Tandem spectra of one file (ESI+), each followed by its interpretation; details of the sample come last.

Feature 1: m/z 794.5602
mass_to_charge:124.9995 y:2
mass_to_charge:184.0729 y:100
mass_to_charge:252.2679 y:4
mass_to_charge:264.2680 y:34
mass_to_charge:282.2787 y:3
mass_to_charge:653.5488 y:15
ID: The ion is C45H81NO8P+. It comes off at 3432 s.
Peaks: 653.5488 C43H73O4+ (C2H8NO4P lost) | 264.2680 C18H34N+ | 184.0729 C5H15NO4P+

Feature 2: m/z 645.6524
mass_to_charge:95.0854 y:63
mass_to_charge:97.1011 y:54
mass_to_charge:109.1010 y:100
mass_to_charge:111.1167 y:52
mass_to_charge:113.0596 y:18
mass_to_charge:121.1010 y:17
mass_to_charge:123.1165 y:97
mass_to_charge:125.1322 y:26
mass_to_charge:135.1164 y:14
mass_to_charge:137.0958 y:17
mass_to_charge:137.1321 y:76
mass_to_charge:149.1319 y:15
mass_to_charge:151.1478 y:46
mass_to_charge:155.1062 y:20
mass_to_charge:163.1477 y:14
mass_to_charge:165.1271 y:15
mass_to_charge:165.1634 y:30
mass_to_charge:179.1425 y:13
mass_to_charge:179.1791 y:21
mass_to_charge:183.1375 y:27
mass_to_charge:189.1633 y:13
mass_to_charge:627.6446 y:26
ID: Tentative composition C44H85O2+. It comes off at 4009 s.
Peaks: 627.6446 C44H83O+ (H2O lost) | 189.1633 C14H21+ | 183.1375 C11H19O2+ | 179.1791 C13H23+ | 179.1425 C12H19O+ | 165.1634 C12H21+ | 165.1271 C11H17O+ | 163.1477 C12H19+ | 155.1062 C9H15O2+ | 151.1478 C11H19+ | 149.1319 C11H17+ | 137.1321 C10H17+ | 137.0958 C9H13O+ | 135.1164 C10H15+ | 125.1322 C9H17+ | 123.1165 C9H15+ | 121.1010 C9H13+ | 113.0596 C6H9O2+ | 111.1167 C8H15+ | 109.1010 C8H13+ | 97.1011 C7H13+ | 95.0854 C7H11+

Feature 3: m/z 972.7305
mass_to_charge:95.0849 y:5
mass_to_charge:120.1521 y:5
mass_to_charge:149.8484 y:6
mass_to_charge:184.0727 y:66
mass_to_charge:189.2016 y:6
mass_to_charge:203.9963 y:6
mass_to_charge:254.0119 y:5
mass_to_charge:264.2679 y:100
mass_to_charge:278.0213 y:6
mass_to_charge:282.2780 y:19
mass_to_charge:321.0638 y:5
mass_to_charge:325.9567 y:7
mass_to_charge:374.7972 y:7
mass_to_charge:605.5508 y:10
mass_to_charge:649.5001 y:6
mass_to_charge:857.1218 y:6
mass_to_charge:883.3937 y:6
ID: Unknown. It comes off at 3576 s.

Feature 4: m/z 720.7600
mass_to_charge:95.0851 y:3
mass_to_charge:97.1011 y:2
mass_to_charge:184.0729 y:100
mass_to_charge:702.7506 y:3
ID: Not annotated. It comes off at 4164 s.

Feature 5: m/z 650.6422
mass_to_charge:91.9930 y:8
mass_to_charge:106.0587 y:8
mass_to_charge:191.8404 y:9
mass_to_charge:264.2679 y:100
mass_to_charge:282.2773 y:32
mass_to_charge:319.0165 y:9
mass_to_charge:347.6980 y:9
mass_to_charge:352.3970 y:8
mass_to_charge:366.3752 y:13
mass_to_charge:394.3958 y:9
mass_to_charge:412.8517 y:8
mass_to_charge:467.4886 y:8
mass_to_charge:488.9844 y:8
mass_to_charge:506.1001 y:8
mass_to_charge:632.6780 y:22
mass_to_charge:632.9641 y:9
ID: Level 3: Cer 18:1;O2/24:0 | C42H83NO3 | [M+H]+. It comes off at 3923 s.
Peaks: 282.2773 C18H36NO+ | 264.2679 C18H34N+

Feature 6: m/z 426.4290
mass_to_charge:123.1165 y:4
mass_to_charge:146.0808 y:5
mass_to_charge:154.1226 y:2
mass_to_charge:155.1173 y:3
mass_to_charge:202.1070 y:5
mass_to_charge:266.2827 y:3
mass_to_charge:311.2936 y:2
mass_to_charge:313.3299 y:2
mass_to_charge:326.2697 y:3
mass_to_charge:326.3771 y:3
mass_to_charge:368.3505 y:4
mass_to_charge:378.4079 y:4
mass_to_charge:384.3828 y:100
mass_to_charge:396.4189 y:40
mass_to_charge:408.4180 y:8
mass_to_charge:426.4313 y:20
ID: The ion is C27H56NO2+. It comes off at 2989 s.
Peaks: 426.4313 C27H56NO2+ (precursor) | 408.4180 C27H54NO+ (H2O lost) | 396.4189 C26H54NO+ (CH2O lost) | 384.3828 C24H50NO2+ (C3H6 lost) | 378.4079 C26H52N+ (CH4O2 lost) | 368.3505 C23H46NO2+ (C4H10 lost)

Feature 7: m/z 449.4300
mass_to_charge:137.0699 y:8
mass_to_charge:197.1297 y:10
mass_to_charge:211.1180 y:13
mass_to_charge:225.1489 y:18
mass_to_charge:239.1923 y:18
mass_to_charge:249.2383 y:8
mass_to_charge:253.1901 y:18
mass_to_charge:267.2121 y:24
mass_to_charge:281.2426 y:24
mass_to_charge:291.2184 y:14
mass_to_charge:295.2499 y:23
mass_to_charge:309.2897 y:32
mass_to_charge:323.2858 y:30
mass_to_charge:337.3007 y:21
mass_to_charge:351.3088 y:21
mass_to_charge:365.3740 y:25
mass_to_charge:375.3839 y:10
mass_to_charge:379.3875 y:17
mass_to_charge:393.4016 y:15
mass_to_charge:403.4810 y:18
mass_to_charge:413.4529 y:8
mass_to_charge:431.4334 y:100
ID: Unassigned. It comes off at 3216 s.

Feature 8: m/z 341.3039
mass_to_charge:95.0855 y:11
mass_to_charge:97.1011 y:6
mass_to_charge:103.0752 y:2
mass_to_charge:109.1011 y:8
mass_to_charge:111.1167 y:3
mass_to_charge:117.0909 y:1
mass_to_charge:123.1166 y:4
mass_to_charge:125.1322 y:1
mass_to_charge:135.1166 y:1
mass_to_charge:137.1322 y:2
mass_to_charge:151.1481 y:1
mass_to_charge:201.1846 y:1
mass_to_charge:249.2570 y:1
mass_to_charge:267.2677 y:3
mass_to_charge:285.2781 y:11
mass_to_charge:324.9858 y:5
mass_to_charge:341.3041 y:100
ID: The ion is C21H41O3+. It comes off at 3777 s.
Peaks: 341.3041 C21H41O3+ (precursor) | 285.2781 C18H37O2+ (C3H4O lost) | 267.2677 C18H35O+ (C3H6O2 lost) | 249.2570 C18H33+ (C3H8O3 lost) | 201.1846 C12H25O2+ (C9H16O lost) | 151.1481 C11H19+ (C10H22O3 lost) | 137.1322 C10H17+ | 135.1166 C10H15+ | 125.1322 C9H17+ | 123.1166 C9H15+ | 117.0909 C6H13O2+ | 111.1167 C8H15+ | 109.1011 C8H13+ | 103.0752 C5H11O2+ | 97.1011 C7H13+ | 95.0855 C7H11+

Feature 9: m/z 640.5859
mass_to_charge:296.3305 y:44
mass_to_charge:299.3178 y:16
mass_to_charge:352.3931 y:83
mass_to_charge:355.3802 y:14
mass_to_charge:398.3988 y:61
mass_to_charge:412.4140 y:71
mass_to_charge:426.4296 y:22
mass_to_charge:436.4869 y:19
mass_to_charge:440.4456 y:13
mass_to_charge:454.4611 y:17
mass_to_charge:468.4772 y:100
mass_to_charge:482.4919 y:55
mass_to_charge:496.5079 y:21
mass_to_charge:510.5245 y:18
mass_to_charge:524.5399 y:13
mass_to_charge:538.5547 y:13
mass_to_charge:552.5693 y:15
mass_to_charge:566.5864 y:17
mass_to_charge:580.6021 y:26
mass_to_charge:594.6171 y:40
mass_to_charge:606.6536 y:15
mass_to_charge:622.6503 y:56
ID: The ion is C39H78NO5+. It comes off at 3805 s.
Peaks: 566.5864 C37H76NO2+ (C2H2O3 lost) | 552.5693 C36H74NO2+ (C3H4O3 lost) | 538.5547 C35H72NO2+ (C4H6O3 lost) | 524.5399 C34H70NO2+ (C5H8O3 lost) | 510.5245 C33H68NO2+ (C6H10O3 lost) | 496.5079 C32H66NO2+ (C7H12O3 lost) | 482.4919 C31H64NO2+ (C8H14O3 lost) | 468.4772 C30H62NO2+ (C9H16O3 lost) | 454.4611 C29H60NO2+ (C10H18O3 lost) | 440.4456 C28H58NO2+ | 436.4869 C30H62N+ | 426.4296 C27H56NO2+ | 412.4140 C26H54NO2+ | 398.3988 C25H52NO2+ | 352.3931 C24H50N+ | 296.3305 C20H42N+

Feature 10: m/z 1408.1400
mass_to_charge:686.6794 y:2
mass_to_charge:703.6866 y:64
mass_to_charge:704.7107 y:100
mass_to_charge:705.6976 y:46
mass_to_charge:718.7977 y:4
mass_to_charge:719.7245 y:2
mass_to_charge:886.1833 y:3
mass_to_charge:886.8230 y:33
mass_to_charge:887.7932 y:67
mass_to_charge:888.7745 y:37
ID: Unassigned. It comes off at 3029 s.

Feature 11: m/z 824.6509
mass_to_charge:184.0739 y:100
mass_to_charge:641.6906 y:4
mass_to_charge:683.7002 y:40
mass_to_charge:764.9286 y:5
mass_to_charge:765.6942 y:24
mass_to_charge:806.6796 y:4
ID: Lipid: PC O-40:4 (C48H90NO7P, [M+H]+). It comes off at 3699 s.
Peaks: 184.0739 C5H15NO4P+

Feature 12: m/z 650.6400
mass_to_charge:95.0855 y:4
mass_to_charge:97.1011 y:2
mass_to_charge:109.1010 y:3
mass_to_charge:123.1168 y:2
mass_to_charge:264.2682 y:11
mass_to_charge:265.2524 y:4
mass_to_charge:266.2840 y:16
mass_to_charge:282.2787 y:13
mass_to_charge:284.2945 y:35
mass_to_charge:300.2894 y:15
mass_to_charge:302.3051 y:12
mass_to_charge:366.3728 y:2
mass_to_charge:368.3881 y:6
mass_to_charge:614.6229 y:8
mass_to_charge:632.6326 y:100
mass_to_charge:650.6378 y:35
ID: The ion is C42H84NO3+. Likely class: Sphingolipids. It comes off at 3865 s.
Peaks: 650.6378 C42H84NO3+ (precursor) | 632.6326 C42H82NO2+ (H2O lost) | 614.6229 C42H80NO+ (2 H2O lost) | 368.3881 C24H50NO+ | 302.3051 C18H40NO2+ | 300.2894 C18H38NO2+ | 284.2945 C18H38NO+ | 282.2787 C18H36NO+ | 266.2840 C18H36N+ | 265.2524 C18H33O+ | 264.2682 C18H34N+ | 95.0855 C7H11+

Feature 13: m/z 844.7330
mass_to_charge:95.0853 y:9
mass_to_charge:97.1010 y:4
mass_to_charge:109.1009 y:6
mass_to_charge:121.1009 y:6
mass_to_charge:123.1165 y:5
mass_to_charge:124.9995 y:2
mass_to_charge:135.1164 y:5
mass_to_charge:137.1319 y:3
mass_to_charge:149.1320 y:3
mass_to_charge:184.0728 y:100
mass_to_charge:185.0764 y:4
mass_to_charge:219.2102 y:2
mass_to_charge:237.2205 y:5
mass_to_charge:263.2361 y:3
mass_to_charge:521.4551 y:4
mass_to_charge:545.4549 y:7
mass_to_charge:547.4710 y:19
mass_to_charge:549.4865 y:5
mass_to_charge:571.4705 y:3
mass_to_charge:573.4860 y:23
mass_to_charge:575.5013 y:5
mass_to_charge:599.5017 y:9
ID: Level 3: TG 50:4 | C53H94O6 | [M+NH4]+. It comes off at 4119 s.
Peaks: 599.5017 C39H67O4+ | 575.5013 C37H67O4+ | 573.4860 C37H65O4+ | 549.4865 C35H65O4+ | 547.4710 C35H63O4+ | 545.4549 C35H61O4+ | 237.2205 C16H29O+ | 135.1164 C10H15+ | 123.1165 C9H15+ | 121.1009 C9H13+ | 109.1009 C8H13+ | 95.0853 C7H11+

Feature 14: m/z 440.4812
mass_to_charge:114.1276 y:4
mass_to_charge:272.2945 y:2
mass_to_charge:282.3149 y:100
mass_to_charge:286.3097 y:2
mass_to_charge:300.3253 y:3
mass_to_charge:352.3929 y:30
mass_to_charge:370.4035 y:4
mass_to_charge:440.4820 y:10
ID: The ion is C29H62NO+. It comes off at 4117 s.
Peaks: 440.4820 C29H62NO+ (precursor) | 352.3929 C24H50N+ (C5H12O lost) | 282.3149 C19H40N+ (C10H22O lost) | 114.1276 C7H16N+

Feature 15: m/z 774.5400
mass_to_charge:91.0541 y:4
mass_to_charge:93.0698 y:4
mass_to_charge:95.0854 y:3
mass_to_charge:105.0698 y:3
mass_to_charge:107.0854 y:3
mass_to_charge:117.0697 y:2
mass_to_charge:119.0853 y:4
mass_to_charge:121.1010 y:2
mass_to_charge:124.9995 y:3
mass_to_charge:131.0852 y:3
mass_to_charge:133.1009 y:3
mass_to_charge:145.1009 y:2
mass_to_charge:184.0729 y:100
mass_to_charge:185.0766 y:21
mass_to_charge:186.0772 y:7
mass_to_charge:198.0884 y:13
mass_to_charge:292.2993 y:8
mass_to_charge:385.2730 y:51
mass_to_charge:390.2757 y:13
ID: The ion is C45H77NO7P+. It comes off at 3318 s.
Peaks: 390.2757 C20H41NO4P+ | 292.2993 C20H38N+ | 198.0884 C6H17NO4P+ | 184.0729 C5H15NO4P+ | 93.0698 C7H9+

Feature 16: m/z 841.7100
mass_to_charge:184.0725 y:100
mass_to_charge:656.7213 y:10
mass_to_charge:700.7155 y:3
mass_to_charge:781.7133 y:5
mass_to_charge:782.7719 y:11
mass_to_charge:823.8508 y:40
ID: [M+H]+ of SM 44:2;O2, C49H97N2O6P (rule-based lipid annotation). Only the total of carbons and double bonds is known. It comes off at 3787 s.
Peaks: 184.0725 C5H15NO4P+

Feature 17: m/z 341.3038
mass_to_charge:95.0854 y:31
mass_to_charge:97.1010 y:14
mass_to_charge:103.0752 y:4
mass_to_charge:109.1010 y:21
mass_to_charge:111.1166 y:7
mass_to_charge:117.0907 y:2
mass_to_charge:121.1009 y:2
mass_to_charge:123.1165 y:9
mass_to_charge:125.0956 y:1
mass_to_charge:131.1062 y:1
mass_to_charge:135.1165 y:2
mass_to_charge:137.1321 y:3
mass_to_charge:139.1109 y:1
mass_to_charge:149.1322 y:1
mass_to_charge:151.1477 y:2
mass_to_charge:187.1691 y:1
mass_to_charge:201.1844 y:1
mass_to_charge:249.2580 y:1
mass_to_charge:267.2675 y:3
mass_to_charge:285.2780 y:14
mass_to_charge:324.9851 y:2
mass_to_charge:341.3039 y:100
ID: The ion is C21H41O3+. Likely class: Glycerolipids. It comes off at 3687 s.
Peaks: 341.3039 C21H41O3+ (precursor) | 285.2780 C18H37O2+ (C3H4O lost) | 267.2675 C18H35O+ (C3H6O2 lost) | 151.1477 C11H19+ (C10H22O3 lost) | 139.1109 C9H15O+ | 137.1321 C10H17+ | 135.1165 C10H15+ | 131.1062 C7H15O2+ | 123.1165 C9H15+ | 121.1009 C9H13+ | 117.0907 C6H13O2+ | 111.1166 C8H15+ | 109.1010 C8H13+ | 103.0752 C5H11O2+ | 97.1010 C7H13+ | 95.0854 C7H11+

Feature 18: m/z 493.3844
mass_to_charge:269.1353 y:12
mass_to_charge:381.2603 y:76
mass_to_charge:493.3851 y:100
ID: C28H54NaO5+; most likely C28H54O5 as [M+Na]+. No structure assigned. It comes off at 3174 s.
Structure candidates for C28H54O5 [M+Na]+, most likely first: dioctyl 2-(8-hydroxyoctyl)-2-methylpropanedioate, CCCCCCCCOC(=O)C(C)(CCCCCCCCO)C(=O)OCCCCCCCC 0.05 | 2-ethylhexyl 6-[6-(2-ethylhexoxy)-6-oxohexoxy]hexanoate, CCCCC(CC)COC(=O)CCCCCOCCCCCC(=O)OCC(CC)CCCC 0.05 | none of these 0.90
Peaks: 493.3851 C28H54NaO5+ (precursor) | 381.2603 C20H38NaO5+ (C8H16 lost) | 269.1353 C12H22NaO5+

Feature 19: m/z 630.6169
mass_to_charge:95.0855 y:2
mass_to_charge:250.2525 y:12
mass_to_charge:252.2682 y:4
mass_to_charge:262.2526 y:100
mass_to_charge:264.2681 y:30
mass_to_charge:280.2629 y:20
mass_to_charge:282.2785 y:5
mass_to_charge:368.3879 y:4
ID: C42H80NO2+; most likely C42H81NO3 as [M+H-H2O]+. No structure assigned. It comes off at 3860 s.
Peaks: 368.3879 C24H50NO+ | 282.2785 C18H36NO+ | 280.2629 C18H34NO+ | 264.2681 C18H34N+ | 262.2526 C18H32N+ | 250.2525 C17H32N+

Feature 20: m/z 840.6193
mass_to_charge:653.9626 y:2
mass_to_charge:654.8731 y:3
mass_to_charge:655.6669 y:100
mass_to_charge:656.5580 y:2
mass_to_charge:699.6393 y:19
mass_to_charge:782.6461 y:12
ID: Unknown. It comes off at 3179 s.

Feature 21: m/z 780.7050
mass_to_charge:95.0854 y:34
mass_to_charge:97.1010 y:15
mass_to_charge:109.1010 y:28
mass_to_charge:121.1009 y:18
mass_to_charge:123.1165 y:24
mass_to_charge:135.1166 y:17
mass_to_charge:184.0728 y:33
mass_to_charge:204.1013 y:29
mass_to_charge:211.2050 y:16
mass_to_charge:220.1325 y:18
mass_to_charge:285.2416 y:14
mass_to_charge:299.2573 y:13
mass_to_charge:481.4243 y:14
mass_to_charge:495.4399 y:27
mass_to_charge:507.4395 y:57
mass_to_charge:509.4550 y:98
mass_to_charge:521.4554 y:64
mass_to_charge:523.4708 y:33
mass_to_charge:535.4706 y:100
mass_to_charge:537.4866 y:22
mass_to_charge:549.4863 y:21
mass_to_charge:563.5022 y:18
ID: Level 4: C48H94NO6+. It comes off at 4125 s.
Peaks: 563.5022 C36H67O4+ | 549.4863 C35H65O4+ | 537.4866 C34H65O4+ | 535.4706 C34H63O4+ | 523.4708 C33H63O4+ | 521.4554 C33H61O4+ | 509.4550 C32H61O4+ | 507.4395 C32H59O4+ | 495.4399 C31H59O4+ | 481.4243 C30H57O4+ | 299.2573 C18H35O3+ | 285.2416 C17H33O3+ | 220.1325 C13H18NO2+ | 211.2050 C14H27O+ | 204.1013 C12H14NO2+ | 184.0728 C9H12O4+• | 135.1166 C10H15+ | 123.1165 C9H15+ | 121.1009 C9H13+ | 109.1010 C8H13+ | 97.1010 C7H13+ | 95.0854 C7H11+

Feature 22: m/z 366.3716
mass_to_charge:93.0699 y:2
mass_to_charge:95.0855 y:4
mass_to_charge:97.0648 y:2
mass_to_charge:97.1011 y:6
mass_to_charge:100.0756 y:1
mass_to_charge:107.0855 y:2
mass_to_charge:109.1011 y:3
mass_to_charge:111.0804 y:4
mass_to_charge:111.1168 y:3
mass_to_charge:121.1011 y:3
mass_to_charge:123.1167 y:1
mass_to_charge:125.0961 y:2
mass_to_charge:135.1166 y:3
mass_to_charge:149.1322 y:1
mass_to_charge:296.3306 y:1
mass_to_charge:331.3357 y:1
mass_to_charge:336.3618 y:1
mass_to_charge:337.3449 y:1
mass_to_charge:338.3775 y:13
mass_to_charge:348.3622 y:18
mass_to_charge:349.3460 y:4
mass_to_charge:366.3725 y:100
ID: C24H48NO+; most likely C24H47NO as [M+H]+. No structure assigned. It comes off at 3542 s.
Peaks: 366.3725 C24H48NO+ (precursor) | 349.3460 C24H45O+ (NH3 lost) | 348.3622 C24H46N+ (H2O lost) | 338.3775 C23H48N+ (CO lost) | 337.3449 C23H45O+ (CH3N lost) | 296.3306 C20H42N+ (C4H6O lost) | 149.1322 C11H17+ | 135.1166 C10H15+ | 125.0961 C8H13O+ | 123.1167 C9H15+ | 121.1011 C9H13+ | 111.1168 C8H15+ | 111.0804 C7H11O+ | 109.1011 C8H13+ | 107.0855 C8H11+ | 97.1011 C7H13+ | 97.0648 C6H9O+ | 95.0855 C7H11+ | 93.0699 C7H9+

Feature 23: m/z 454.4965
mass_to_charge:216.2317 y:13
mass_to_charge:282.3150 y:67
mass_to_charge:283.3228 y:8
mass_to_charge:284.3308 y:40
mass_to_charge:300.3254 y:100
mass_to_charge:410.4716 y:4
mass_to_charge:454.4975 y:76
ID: C30H64NO+; most likely C30H64NO as [M]+. No structure assigned. It comes off at 4099 s.
Peaks: 454.4975 C30H64NO+ (precursor) | 300.3254 C19H42NO+ (C11H22 lost) | 284.3308 C19H42N+ (C11H22O lost) | 282.3150 C19H40N+ (C11H24O lost) | 216.2317 C13H30NO+

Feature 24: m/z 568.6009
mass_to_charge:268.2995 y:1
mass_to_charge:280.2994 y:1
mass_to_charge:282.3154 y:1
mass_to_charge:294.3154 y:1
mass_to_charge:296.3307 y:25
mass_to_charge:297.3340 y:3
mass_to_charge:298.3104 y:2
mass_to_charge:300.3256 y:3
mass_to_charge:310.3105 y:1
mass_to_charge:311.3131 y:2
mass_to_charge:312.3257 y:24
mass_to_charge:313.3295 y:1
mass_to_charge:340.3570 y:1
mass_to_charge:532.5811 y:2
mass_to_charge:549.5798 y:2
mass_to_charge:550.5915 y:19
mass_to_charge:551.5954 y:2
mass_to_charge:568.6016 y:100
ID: C37H78NO2+; most likely C37H77NO2 as [M+H]+. No structure assigned. It comes off at 3435 s.
Structure candidates for C37H77NO2 [M+H]+, most likely first: 1-[2-hydroxyoctadecyl(methyl)amino]octadecan-2-ol, CCCCCCCCCCCCCCCCC(O)CN(C)CC(O)CCCCCCCCCCCCCCCC 0.34 | CCCCCCCCCCCCCCCCCC[N+](C)([O-])CC(O)CCCCCCCCCCCCCCCC (in silico) 0.06 | none of these 0.60
Peaks: 568.6016 C37H78NO2+ (precursor) | 550.5915 C37H76NO+ (H2O lost) | 532.5811 C37H74N+ (2 H2O lost) | 312.3257 C20H42NO+ | 310.3105 C20H40NO+ | 300.3256 C19H42NO+ | 298.3104 C19H40NO+ | 296.3307 C20H42N+ | 294.3154 C20H40N+ | 280.2994 C19H38N+ | 268.2995 C18H38N+

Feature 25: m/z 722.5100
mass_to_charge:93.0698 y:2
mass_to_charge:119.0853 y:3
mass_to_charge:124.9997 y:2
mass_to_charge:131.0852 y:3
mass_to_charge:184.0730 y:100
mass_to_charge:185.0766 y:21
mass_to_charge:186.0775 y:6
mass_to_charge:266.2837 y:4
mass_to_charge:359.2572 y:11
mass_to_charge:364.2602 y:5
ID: The ion is C41H73NO7P+. Likely class: Glycerophospholipids. It comes off at 3185 s.
Peaks: 364.2602 C18H39NO4P+ | 359.2572 C23H35O3+ | 184.0730 C5H15NO4P+

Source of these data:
Source: Homo sapiens
Instrument: LTQ Orbitrap Velos
Preparation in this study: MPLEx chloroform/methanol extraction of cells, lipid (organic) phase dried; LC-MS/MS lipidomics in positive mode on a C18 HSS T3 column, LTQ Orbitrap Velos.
Run details: method: lipidomics LC-MS/MS, HSST3 column, positive mode; treatment: icMERS-CoV infection; material: primary lung fibroblasts; time: 48 h
Title: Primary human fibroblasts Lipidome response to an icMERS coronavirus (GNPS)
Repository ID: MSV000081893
